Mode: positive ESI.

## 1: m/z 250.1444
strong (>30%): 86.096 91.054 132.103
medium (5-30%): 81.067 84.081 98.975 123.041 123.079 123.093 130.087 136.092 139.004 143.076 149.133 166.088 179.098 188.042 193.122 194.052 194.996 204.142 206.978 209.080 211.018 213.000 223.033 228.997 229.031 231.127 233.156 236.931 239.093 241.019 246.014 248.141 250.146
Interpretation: Ion formula C14H20NO3+; adduct and structure open. (p = 1.00). Eluted at 191 s.
Fragment ions: m/z 84.081 C5H10N+; m/z 86.096 C5H12N+; m/z 91.054 C7H7+; m/z 130.087 C6H12NO2+; m/z 132.103 C6H14NO2+; m/z 149.133 C11H17+; m/z 193.122 C12H17O2+; m/z 231.127 C14H17NO2+•; m/z 250.146 precursor

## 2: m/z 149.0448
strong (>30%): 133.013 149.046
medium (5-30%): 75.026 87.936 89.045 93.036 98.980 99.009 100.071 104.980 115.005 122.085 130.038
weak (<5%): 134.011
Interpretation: Ion formula C5H9O5+; adduct and structure open. (p = 0.92). Eluted at 200 s.
Fragment ions: m/z 133.013 C4H5O5+; m/z 149.046 precursor

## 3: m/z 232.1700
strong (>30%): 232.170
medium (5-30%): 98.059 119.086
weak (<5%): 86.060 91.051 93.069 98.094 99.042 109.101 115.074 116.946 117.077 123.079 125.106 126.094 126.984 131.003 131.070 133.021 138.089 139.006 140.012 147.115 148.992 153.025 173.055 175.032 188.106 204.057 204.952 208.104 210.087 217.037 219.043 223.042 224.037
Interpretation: Ion formula C15H22NO+; adduct and structure open. (p = 0.96). Eluted at 232 s.
Fragment ions: m/z 86.060 C4H8NO+; m/z 93.069 C7H9+; m/z 119.086 C9H11+; m/z 188.106 C12H14NO+; m/z 232.170 precursor

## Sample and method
Sample origin: Paraeggerthella hongkongensis
Instrument: maXis
Preparation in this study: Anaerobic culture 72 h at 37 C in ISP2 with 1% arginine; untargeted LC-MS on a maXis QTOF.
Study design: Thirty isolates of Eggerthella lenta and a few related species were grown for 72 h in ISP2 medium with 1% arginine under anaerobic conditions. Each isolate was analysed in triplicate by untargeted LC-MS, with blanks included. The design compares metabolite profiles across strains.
This injection: setting: anaerobic, 37 C; method: maXis; strain: RC22A; medium: ISP2 with 1% arginine; time: 72 h
Data set: UCSF E lenta cultures of 30 isolates
Tags: culture
